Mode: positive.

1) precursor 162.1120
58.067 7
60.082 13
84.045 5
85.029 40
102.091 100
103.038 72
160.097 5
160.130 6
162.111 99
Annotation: Ion formula C7H16NO3+; adduct and structure open. Estimated probability 1.00. Retention 16 s.
Annotated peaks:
- m/z 85.029 C4H5O2+
- m/z 102.091 C5H12NO+
- m/z 103.038 C4H7O3+
- m/z 162.111 C7H16NO3+ (precursor)

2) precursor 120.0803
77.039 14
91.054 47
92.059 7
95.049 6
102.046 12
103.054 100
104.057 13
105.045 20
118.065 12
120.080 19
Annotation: Ion formula C8H10N+; adduct and structure open. Estimated probability 1.00. Retention 31 s.
Annotated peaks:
- m/z 77.039 C6H5+
- m/z 91.054 C7H7+
- m/z 102.046 C8H6+•
- m/z 103.054 C8H7+
- m/z 120.080 C8H10N+ (precursor)

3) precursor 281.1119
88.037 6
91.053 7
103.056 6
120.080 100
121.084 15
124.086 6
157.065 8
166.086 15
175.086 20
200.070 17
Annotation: [M+H]+ of C13H16N2O5. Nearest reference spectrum Asp-Phe, NC(CC(=O)O)C(O)=NC(Cc1ccccc1)C(=O)O; the fit is partial, so an isomer is as likely. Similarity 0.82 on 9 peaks. Retention 60 s.
Annotated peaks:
- m/z 120.080 C8H10N+
- m/z 157.065 C11H9O+
- m/z 166.086 C9H12NO2+
- m/z 175.086 C10H11N2O+
- m/z 200.070 C12H10NO2+

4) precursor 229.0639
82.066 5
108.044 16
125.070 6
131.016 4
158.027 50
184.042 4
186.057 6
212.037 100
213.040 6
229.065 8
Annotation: Likely formula C9H12N2O3S ([M+H]+, ion C9H13N2O3S+). Estimated probability 0.93. Retention 119 s.
Annotated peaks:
- m/z 108.044 C6H6NO+
- m/z 125.070 C6H9N2O+
- m/z 131.016 C5H7O2S+
- m/z 158.027 C6H8NO2S+
- m/z 184.042 C8H10NO2S+
- m/z 186.057 C8H12NO2S+
- m/z 212.037 C9H10NO3S+
- m/z 229.065 C9H13N2O3S+ (precursor)

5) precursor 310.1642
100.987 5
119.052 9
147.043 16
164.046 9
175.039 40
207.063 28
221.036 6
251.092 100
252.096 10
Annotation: Level 2: Sinapine | C16H24NO5 | [M]+ | COc1cc(C=CC(=O)OCC[N+](C)(C)C)cc(OC)c1O. Compound class: Phenylpropanoids and polyketides > Cinnamic acids and derivatives. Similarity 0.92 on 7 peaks. Retention 187 s.
Annotated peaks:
- m/z 147.043 C9H7O2+ coumaroyl acylium
- m/z 251.092 C13H15O5+

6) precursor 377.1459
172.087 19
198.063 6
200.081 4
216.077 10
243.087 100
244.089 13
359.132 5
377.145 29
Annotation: C17H20N4O6, seen as [M+H]+. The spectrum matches Riboflavin, C(O)(CO)C(O)C(O)Cn1c2nc(=O)[nH]c(=O)c-2nc2cc(C)c(C)cc21 (MSI level 2). Belongs to Organoheterocyclic compounds / Pteridines and derivatives. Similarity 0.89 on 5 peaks. Retention 196 s.
Annotated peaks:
- m/z 172.087 C10H10N3+
- m/z 200.081 C11H10N3O+
- m/z 359.132 C17H19N4O5+
- m/z 377.145 C17H21N4O6+ (precursor)

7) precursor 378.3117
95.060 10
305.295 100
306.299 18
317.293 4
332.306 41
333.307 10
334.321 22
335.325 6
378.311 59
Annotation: Likely formula C22H39N3O2 ([M+H]+, ion C22H40N3O2+). Class: Carboxylic acids and derivatives. Estimated probability 0.97. Retention 366 s.
Ranked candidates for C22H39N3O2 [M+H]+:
- CCCCCCCCCCCCCCCC1NC(C(=O)O)Cc2[nH]cnc21 (in silico): 19%
- not listed: 81%
Annotated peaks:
- m/z 95.060 C5H7N2+
- m/z 305.295 C20H37N2+
- m/z 317.293 C21H37N2+
- m/z 332.306 C21H38N3+
- m/z 334.321 C21H40N3+
- m/z 378.311 C22H40N3O2+ (precursor)

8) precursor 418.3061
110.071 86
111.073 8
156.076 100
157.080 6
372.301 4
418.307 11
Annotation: Likely formula C24H39N3O3 ([M+H]+, ion C24H40N3O3+). Class: Carboxylic acids and derivatives. Estimated probability 0.99. Retention 393 s.
Annotated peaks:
- m/z 110.071 C5H8N3+
- m/z 156.076 C6H10N3O2+
- m/z 372.301 C23H38N3O+
- m/z 418.307 C24H40N3O3+ (precursor)

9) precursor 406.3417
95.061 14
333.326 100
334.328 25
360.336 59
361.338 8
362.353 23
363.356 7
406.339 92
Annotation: Likely formula C24H43N3O2 ([M+H]+, ion C24H44N3O2+). Class: Carboxylic acids and derivatives. Estimated probability 0.99. Retention 402 s.
Annotated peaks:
- m/z 95.061 C5H7N2+
- m/z 333.326 C22H41N2+
- m/z 360.336 C23H42N3+
- m/z 362.353 C23H44N3+
- m/z 406.339 C24H44N3O2+ (precursor)

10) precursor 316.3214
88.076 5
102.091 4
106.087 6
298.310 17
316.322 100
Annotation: Ion formula C19H42NO2+; adduct and structure open. Estimated probability 1.00. Retention 407 s.
Annotated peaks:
- m/z 298.310 C19H40NO+
- m/z 316.322 C19H42NO2+ (precursor)

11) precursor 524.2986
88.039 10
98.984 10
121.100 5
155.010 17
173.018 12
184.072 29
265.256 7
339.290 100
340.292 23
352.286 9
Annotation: Tentative: LPS 18:1 (C24H46NO9P, [M+H]+). The chain is known only by its carbons and double bonds. Compound class: lysophosphatidylserine. Retention 422 s.
Annotated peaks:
- m/z 88.039 C3H6NO2+
- m/z 98.984 H4O4P+
- m/z 155.010 C3H8O5P+
- m/z 339.290 C21H39O3+
- m/z 352.286 C21H38NO3+

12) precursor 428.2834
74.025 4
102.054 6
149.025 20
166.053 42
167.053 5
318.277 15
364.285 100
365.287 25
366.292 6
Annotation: Likely formula C23H41NO4S ([M+H]+, ion C23H42NO4S+). Class: Carboxylic acids and derivatives. Estimated probability 0.99. Retention 435 s.
Annotated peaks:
- m/z 102.054 C4H8NO2+
- m/z 166.053 C5H12NO3S+
- m/z 167.053 C9H11OS+
- m/z 318.277 C21H36NO+

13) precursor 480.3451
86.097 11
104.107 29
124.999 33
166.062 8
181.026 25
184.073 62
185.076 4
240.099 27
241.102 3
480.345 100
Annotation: Ion formula C24H51NO6P+; adduct and structure open. Class: Glycerophospholipids. Estimated probability 1.00. Retention 436 s.
Annotated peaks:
- m/z 86.097 C5H12N+
- m/z 104.107 C5H14NO+
- m/z 124.999 C2H6O4P+
- m/z 166.062 C5H13NO3P+
- m/z 181.026 C5H10O5P+
- m/z 240.099 C8H19NO5P+
- m/z 480.345 C24H51NO6P+ (precursor)

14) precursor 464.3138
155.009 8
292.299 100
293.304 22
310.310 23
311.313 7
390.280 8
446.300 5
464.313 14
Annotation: Likely formula C23H46NO6P ([M+H]+, ion C23H47NO6P+). Class: Glycerophospholipids. Estimated probability 0.99. Retention 441 s.
Ranked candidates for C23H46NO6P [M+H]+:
- CCCCCC=CCC=CCCCCCCCCNCCOP(=O)(O)OCC(O)CO (in silico): 14%
- not listed: 86%
Annotated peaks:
- m/z 292.299 C20H38N+
- m/z 310.310 C20H40NO+
- m/z 446.300 C23H45NO5P+
- m/z 464.313 C23H47NO6P+ (precursor)

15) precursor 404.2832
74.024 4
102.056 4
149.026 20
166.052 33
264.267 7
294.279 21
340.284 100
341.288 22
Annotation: Likely formula C21H41NO4S ([M+H]+, ion C21H42NO4S+). Class: Carboxylic acids and derivatives. Estimated probability 0.98. Retention 447 s.
Ranked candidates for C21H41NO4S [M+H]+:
- 2-(hexadecanoylamino)-4-methylsulfinylbutanoic acid, CCCCCCCCCCCCCCCC(=O)NC(CCS(C)=O)C(=O)O (in silico): 14%
- not listed: 86%
Annotated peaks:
- m/z 74.024 C2H4NO2+
- m/z 102.056 C4H8NO2+
- m/z 149.026 C5H9O3S+
- m/z 166.052 C5H12NO3S+
- m/z 264.267 C18H34N+
- m/z 294.279 C19H36NO+
- m/z 340.284 C20H38NO3+

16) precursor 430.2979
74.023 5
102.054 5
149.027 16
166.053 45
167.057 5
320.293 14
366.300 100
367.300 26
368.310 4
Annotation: Likely formula C23H43NO4S ([M+H]+, ion C23H44NO4S+). Class: Carboxylic acids and derivatives. Estimated probability 0.98. Retention 459 s.
Annotated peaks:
- m/z 74.023 C2H4NO2+
- m/z 102.054 C4H8NO2+
- m/z 149.027 C5H9O3S+
- m/z 166.053 C5H12NO3S+
- m/z 320.293 C21H38NO+
- m/z 366.300 C22H40NO3+

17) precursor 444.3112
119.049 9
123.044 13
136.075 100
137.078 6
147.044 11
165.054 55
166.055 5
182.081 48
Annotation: FA 18:2 amide of tyrosine, C27H41NO4, [M+H]+ (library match). The chain is known only by its carbons and double bonds. Compound class: N-acyl amide. Retention 469 s.
Annotated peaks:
- m/z 119.049 C8H7O+
- m/z 123.044 C7H7O2+
- m/z 136.075 C8H10NO+
- m/z 147.044 C9H7O2+
- m/z 165.054 C9H9O3+
- m/z 182.081 C9H12NO3+

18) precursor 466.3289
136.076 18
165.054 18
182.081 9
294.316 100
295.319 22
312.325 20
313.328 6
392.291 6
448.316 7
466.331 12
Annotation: Likely formula C23H48NO6P ([M+H]+, ion C23H49NO6P+). Class: Glycerophospholipids. Estimated probability 0.94. Retention 471 s.
Ranked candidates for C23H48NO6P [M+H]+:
- CCCCCCCCC=CCCCCCCCCNCCOP(=O)(O)OCC(O)CO (in silico): 9%
- not listed: 91%
Annotated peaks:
- m/z 136.076 C8H10NO+
- m/z 165.054 C9H9O3+
- m/z 182.081 C9H12NO3+
- m/z 294.316 C20H40N+
- m/z 312.325 C20H42NO+
- m/z 392.291 C20H43NO4P+
- m/z 448.316 C23H47NO5P+
- m/z 466.331 C23H49NO6P+ (precursor)

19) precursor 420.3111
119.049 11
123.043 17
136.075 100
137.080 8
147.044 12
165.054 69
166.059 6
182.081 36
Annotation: [M+H]+, C25H41NO4, CCCCCCCCCCCCCCCC(=O)NC(Cc1ccc(O)cc1)C(=O)O, Tyr-C16:0 [level 2] Chain isomers are possible. Retention 483 s.
Annotated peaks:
- m/z 119.049 C8H7O+
- m/z 123.043 C7H7O2+
- m/z 136.075 C8H10NO+
- m/z 147.044 C9H7O2+
- m/z 165.054 C9H9O3+
- m/z 182.081 C9H12NO3+

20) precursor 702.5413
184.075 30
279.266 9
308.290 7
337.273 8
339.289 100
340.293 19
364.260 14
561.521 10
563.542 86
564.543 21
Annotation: Ion formula C39H77NO7P+; adduct and structure open. Class: Glycerophospholipids. Estimated probability 1.00. Retention 495 s.
Annotated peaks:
- m/z 279.266 C19H35O+
- m/z 337.273 C21H37O3+
- m/z 339.289 C21H39O3+
- m/z 364.260 C18H39NO4P+
- m/z 561.521 C37H69O3+
- m/z 563.542 C37H71O3+

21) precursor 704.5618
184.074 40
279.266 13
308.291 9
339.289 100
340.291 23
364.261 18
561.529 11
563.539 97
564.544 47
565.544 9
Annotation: Ion formula C39H79NO7P+; adduct and structure open. Class: Glycerophospholipids. Estimated probability 1.00. Retention 497 s.
Annotated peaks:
- m/z 279.266 C19H35O+
- m/z 339.289 C21H39O3+
- m/z 563.539 C37H71O3+

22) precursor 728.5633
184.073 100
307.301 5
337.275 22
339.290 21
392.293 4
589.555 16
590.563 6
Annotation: Ion formula C41H79NO7P+; adduct and structure open. Class: Glycerophospholipids. Estimated probability 0.94. Retention 498 s.
Annotated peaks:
- m/z 337.275 C21H37O3+
- m/z 339.290 C21H39O3+
- m/z 589.555 C39H73O3+

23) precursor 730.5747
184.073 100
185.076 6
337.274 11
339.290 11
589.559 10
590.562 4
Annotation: Ion formula C41H81NO7P+; adduct and structure open. Class: Glycerophospholipids. Estimated probability 0.99. Retention 499 s.
Annotated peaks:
- m/z 337.274 C21H37O3+
- m/z 339.290 C21H39O3+

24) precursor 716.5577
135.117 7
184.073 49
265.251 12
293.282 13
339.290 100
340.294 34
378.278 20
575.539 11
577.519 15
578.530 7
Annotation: Ion formula C40H79NO7P+; adduct and structure open. Class: Glycerophospholipids. Estimated probability 0.99. Retention 499 s.
Annotated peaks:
- m/z 135.117 C10H15+
- m/z 265.251 C18H33O+
- m/z 293.282 C20H37O+
- m/z 339.290 C21H39O3+
- m/z 575.539 C38H71O3+
- m/z 577.519 C37H69O4+

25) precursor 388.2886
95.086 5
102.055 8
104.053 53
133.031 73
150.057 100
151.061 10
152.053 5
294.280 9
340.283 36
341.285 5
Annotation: [M+H]+, C21H41NO3S, CCCCCCCCCCCCCCCC(=O)NC(CCSC)C(=O)O, Met-C16:0 [level 2] Branching and double-bond position are not determined by this spectrum. Retention 513 s.
Annotated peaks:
- m/z 95.086 C7H11+
- m/z 102.055 C4H8NO2+
- m/z 104.053 C4H10NS+
- m/z 133.031 C5H9O2S+
- m/z 150.057 C5H12NO2S+
- m/z 152.053 C8H10NS+
- m/z 294.280 C19H36NO+
- m/z 340.283 C20H38NO3+

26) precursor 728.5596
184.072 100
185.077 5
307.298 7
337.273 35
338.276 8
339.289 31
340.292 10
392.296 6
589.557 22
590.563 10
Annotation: Ion formula C41H79NO7P+; adduct and structure open. Class: Glycerophospholipids. Estimated probability 1.00. Retention 518 s.
Annotated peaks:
- m/z 307.298 C21H39O+
- m/z 337.273 C21H37O3+
- m/z 339.289 C21H39O3+
- m/z 392.296 C27H38NO+
- m/z 589.557 C39H73O3+

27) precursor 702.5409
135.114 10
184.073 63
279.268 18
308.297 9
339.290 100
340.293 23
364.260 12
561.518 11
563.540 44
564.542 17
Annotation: Ion formula C39H77NO7P+; adduct and structure open. Class: Glycerophospholipids. Estimated probability 1.00. Retention 528 s.
Annotated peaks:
- m/z 279.268 C19H35O+
- m/z 339.290 C21H39O3+
- m/z 563.540 C37H71O3+

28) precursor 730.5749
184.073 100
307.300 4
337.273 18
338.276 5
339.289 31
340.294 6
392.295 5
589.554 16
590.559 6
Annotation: Ion formula C41H81NO7P+; adduct and structure open. Estimated probability 1.00. Retention 530 s.
Annotated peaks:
- m/z 307.300 C21H39O+
- m/z 337.273 C21H37O3+
- m/z 339.289 C21H39O3+
- m/z 392.295 C27H38NO+
- m/z 589.554 C39H73O3+

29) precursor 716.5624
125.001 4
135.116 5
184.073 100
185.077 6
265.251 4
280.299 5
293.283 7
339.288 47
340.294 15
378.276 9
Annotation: Lipid: PC O-32:2 (C40H78NO7P, [M+H]+). Only the total of carbons and double bonds is known. Retention 549 s.
Annotated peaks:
- m/z 135.116 C10H15+
- m/z 265.251 C18H33O+
- m/z 280.299 C19H38N+
- m/z 293.283 C20H37O+
- m/z 339.288 C21H39O3+

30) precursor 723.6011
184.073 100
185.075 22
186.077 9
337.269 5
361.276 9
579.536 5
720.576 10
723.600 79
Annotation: Unknown. Retention 576 s.

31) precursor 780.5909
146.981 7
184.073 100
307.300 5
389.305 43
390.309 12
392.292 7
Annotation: Ion formula C45H83NO7P+; adduct and structure open. Class: Glycerophospholipids. Estimated probability 0.99. Retention 584 s.
Annotated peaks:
- m/z 307.300 C21H39O+
- m/z 389.305 C25H41O3+

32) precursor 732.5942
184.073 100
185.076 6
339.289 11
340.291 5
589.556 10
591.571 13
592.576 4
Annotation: Ion formula C41H83NO7P+; adduct and structure open. Class: Glycerophospholipids. Estimated probability 0.98. Retention 599 s.
Annotated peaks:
- m/z 339.289 C21H39O3+
- m/z 589.556 C39H73O3+
- m/z 591.571 C39H75O3+

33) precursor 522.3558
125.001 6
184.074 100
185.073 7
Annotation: Ion formula C26H53NO7P+; adduct and structure open. Class: Glycerophospholipids. Estimated probability 1.00. Retention 615 s.

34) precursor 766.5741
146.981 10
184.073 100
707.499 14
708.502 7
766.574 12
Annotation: Ion formula C44H81NO7P+; adduct and structure open. Class: Glycerophospholipids. Estimated probability 1.00. Retention 620 s.
Annotated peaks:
- m/z 707.499 C41H72O7P+
- m/z 766.574 C44H81NO7P+ (precursor)

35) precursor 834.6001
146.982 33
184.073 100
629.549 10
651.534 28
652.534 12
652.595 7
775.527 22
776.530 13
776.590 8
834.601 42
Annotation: No confident match or formula. Retention 624 s.

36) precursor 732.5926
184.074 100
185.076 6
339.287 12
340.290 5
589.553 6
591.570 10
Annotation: Ion formula C41H83NO7P+; adduct and structure open. Class: Glycerophospholipids. Estimated probability 0.98. Retention 626 s.
Annotated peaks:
- m/z 339.287 C21H39O3+
- m/z 589.553 C39H73O3+
- m/z 591.570 C39H75O3+

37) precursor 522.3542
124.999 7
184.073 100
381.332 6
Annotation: Ion formula C26H53NO7P+; adduct and structure open. Class: Glycerophospholipids. Estimated probability 0.98. Retention 647 s.
Annotated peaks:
- m/z 124.999 C2H6O4P+

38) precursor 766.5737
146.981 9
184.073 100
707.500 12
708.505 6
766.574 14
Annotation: Ion formula C44H81NO7P+; adduct and structure open. Class: Glycerophospholipids. Estimated probability 1.00. Retention 651 s.
Annotated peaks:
- m/z 707.500 C41H72O7P+
- m/z 766.574 C44H81NO7P+ (precursor)

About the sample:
Source given for the study: food metagenome
Mass spectrometer: maXis
Material: Prosciutto San Daniele Reserva
Method: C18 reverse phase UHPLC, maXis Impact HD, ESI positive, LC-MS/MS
Extract: ethanol-water (19:1)
Study: GFOP - Food - Italy - Italy plate1
MassIVE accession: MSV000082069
